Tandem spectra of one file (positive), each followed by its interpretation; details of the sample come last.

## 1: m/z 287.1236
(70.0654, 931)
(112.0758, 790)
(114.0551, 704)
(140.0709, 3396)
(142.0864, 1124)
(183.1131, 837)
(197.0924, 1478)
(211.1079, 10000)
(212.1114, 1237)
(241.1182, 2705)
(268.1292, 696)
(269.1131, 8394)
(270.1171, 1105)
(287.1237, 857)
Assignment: Fragment formulas: 269.1131 C12H17N2O5+, 241.1182 C11H17N2O4+, 211.1079 C10H15N2O3+, 140.0709 C7H10NO2+. Ion C12H19N2O6+, likely [M+H]+ of C12H18N2O6; structure open. Retention time: 0.4 min.

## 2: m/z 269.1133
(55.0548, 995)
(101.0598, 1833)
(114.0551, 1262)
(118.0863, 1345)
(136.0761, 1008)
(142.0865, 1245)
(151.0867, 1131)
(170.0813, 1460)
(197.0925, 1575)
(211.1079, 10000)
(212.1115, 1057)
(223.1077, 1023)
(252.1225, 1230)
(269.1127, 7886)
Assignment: Main product ions: 211.1079 C10H15N2O3+, 197.0925 C9H13N2O3+, 101.0598 C5H9O2+. Composition C12H17N2O5+; not identified further. Retention time: 0.4 min.

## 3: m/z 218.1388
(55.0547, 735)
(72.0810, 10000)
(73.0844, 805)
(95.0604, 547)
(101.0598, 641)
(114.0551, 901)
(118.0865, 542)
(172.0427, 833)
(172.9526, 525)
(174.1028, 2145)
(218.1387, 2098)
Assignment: Peaks explained: 114.0551 C5H8NO2+, 101.0598 C5H9O2+, 72.0810 C4H10N+, 55.0547 C4H7+. Composition C10H20NO4+; not identified further. Likely class: Carboxylic acids and derivatives. Retention time: 0.4 min.

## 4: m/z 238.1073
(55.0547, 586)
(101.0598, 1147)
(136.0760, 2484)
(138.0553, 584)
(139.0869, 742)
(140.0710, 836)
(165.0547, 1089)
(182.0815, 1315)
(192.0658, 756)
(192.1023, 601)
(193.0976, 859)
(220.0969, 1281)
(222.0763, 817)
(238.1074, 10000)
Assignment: Assigned ions: 182.0815 C9H12NO3+, 136.0760 C8H10NO+. Composition C12H16NO4+; not identified further. Retention time: 0.4 min.

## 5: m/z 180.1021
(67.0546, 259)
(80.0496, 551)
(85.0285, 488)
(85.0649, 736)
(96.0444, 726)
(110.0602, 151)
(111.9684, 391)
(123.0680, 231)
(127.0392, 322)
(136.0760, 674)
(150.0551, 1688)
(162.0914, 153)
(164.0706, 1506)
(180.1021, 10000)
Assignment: Composition C10H14NO2+; not identified further. Retention time: 0.4 min.

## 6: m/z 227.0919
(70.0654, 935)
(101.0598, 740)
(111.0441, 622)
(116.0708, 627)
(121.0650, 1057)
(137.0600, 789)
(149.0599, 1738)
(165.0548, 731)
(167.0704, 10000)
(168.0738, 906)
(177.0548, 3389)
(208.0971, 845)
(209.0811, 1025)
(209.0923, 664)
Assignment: Fragments: 177.0548 C10H9O3+, 167.0704 C9H11O3+. Ion C11H15O5+, likely [M+H]+ of C11H14O5; structure open. Retention time: 0.5 min.

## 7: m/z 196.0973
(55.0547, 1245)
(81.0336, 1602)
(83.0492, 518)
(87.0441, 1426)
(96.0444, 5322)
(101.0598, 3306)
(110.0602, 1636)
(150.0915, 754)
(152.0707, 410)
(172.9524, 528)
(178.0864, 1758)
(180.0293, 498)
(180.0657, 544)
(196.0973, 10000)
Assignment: Assigned ions: 178.0864 C10H12NO2+, 101.0598 C5H9O2+, 96.0444 C5H6NO+. Ion C10H14NO3+, likely [M+H]+ of C10H13NO3; structure open. Retention time: 0.5 min.

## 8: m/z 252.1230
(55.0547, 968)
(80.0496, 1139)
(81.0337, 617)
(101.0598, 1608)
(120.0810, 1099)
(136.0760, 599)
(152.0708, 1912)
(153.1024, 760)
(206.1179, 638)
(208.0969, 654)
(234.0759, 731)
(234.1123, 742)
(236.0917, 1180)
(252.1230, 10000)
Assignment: Assigned ions: 152.0708 C8H10NO2+, 101.0598 C5H9O2+. Composition C13H18NO4+; not identified further. Retention time: 0.5 min.

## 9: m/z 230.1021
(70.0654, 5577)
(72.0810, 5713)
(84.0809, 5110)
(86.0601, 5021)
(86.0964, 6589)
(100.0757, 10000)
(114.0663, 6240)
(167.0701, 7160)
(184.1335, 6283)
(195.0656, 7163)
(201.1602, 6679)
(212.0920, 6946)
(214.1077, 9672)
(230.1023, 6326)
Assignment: Main product ions: 212.0920 C10H14NO4+, 195.0656 C10H11O4+, 167.0701 C9H11O3+, 100.0757 C5H10NO+. Ion C10H16NO5+, likely [M+H]+ of C10H15NO5; structure open. Retention time: 0.5 min.

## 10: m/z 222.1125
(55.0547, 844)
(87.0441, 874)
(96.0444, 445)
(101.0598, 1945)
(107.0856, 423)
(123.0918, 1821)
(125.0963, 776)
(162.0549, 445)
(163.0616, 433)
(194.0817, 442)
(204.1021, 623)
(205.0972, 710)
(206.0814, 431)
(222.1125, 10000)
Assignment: Peaks explained: 204.1021 C12H14NO2+, 162.0549 C9H8NO2+, 125.0963 C8H13O+, 101.0598 C5H9O2+, 87.0441 C4H7O2+, 55.0547 C4H7+. Composition C12H16NO3+; not identified further. Retention time: 0.5 min.

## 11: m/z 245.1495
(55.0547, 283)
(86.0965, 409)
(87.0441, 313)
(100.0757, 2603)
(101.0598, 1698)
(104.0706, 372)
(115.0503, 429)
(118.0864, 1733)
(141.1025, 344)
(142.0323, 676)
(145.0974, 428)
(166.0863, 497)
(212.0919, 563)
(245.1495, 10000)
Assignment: Assigned ions: 118.0864 C5H12NO2+, 100.0757 C5H10NO+. Composition C11H21N2O4+; not identified further. Retention time: 0.5 min.

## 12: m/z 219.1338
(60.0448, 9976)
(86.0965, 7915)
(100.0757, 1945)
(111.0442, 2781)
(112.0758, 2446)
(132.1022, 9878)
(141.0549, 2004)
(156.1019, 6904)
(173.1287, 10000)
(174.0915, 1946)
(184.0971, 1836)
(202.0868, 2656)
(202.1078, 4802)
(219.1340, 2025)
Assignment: Fragment formulas: 173.1287 C8H17N2O2+, 60.0448 C2H6NO+. Ion C9H19N2O4+, likely [M+H]+ of C9H18N2O4; structure open. Retention time: 0.5 min.
Structure candidates for C9H18N2O4 [M+H]+, most likely first: Ser-Ile, CCC(C)C(NC(=O)C(N)CO)C(=O)O (0.06) | Serylleucine, CC(C)CC(NC(=O)C(N)CO)C(=O)O (0.05) | none of these (0.89)

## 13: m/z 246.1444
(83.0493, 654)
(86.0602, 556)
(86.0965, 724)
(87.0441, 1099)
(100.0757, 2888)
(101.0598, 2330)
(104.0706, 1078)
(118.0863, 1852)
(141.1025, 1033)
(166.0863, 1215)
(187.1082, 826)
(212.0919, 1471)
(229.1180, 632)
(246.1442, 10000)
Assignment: Fragment formulas: 166.0863 C9H12NO2+, 118.0863 C5H12NO2+, 101.0598 C5H9O2+, 100.0757 C5H10NO+. Ion C10H20N3O4+, likely [M+H]+ of C10H19N3O4; structure open. Likely class: Carboxylic acids and derivatives. Retention time: 0.5 min.
Structure candidates for C10H19N3O4 [M+H]+, most likely first: Asparaginyl-Isoleucine, CCC(C)C(NC(=O)C(N)CC(N)=O)C(=O)O (0.06) | Asn-Leu, CC(C)CC(NC(=O)C(N)CC(N)=O)C(=O)O (0.05) | none of these (0.89)

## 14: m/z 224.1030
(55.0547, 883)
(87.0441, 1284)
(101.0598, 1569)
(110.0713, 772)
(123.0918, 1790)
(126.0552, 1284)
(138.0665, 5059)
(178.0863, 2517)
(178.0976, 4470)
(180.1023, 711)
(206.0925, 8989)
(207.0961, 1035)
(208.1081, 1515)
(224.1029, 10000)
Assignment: Assigned ions: 206.0925 C10H12N3O2+, 178.0976 C9H12N3O+, 138.0665 C6H8N3O+, 123.0918 C7H11N2+, 101.0598 C5H9O2+, 87.0441 C4H7O2+. Composition C10H14N3O3+; not identified further. Retention time: 0.6 min.

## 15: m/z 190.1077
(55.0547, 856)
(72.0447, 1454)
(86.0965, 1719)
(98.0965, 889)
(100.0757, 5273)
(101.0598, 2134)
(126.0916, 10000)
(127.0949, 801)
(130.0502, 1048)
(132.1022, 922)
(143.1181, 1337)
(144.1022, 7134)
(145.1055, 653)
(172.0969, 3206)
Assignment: Assigned ions: 172.0969 C8H14NO3+, 144.1022 C7H14NO2+, 126.0916 C7H12NO+, 100.0757 C5H10NO+. Composition C8H16NO4+; not identified further. Retention time: 0.6 min.

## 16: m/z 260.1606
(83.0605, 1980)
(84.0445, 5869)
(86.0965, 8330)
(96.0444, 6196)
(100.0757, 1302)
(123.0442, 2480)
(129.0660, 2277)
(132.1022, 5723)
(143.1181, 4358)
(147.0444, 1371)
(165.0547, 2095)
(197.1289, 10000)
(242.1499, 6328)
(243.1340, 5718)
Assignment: Fragment formulas: 197.1289 C10H17N2O2+, 86.0965 C5H12N+. Ion C11H22N3O4+, likely [M+H]+ of C11H21N3O4; structure open. Retention time: 0.6 min.
Structure candidates for C11H21N3O4 [M+H]+, most likely first: Gln-Ile, CCC(C)C(NC(=O)C(N)CCC(N)=O)C(=O)O (0.07) | Gln-Leu, CC(C)CC(NC(=O)C(N)CCC(N)=O)C(=O)O (0.06) | none of these (0.87)

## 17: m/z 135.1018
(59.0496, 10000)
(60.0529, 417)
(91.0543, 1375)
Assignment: Ion C6H15O3+, likely [M+H]+ of C6H14O3; structure open. Retention time: 0.6 min.
Structure candidates for C6H14O3 [M+H]+, most likely first: Diglyme, COCCOCCOC (0.44) | poly(propylene glycol) macromolecule, CC(O)COC(C)CO (0.04) | none of these (0.52)

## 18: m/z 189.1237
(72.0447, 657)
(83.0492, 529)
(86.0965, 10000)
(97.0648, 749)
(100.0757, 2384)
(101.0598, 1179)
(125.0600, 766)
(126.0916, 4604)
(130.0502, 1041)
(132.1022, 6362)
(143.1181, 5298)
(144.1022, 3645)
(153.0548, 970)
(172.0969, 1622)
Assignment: Assigned ions: 132.1022 C6H14NO2+, 86.0965 C5H12N+. Composition C8H17N2O3+; not identified further. Retention time: 0.6 min.

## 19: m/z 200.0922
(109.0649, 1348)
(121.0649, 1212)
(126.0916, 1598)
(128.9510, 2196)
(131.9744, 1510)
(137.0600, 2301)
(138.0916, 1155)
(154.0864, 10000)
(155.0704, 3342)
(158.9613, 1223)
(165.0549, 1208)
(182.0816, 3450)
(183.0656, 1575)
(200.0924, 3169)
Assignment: Composition C9H14NO4+; not identified further. Retention time: 0.6 min.

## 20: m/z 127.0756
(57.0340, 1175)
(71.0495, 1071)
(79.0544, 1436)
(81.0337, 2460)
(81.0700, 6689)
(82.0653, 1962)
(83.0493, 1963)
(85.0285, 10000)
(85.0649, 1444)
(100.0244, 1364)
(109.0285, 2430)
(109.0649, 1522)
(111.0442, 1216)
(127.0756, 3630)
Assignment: Peaks explained: 85.0285 C4H5O2+, 81.0700 C6H9+. Composition C7H11O2+; not identified further. Retention time: 0.6 min.
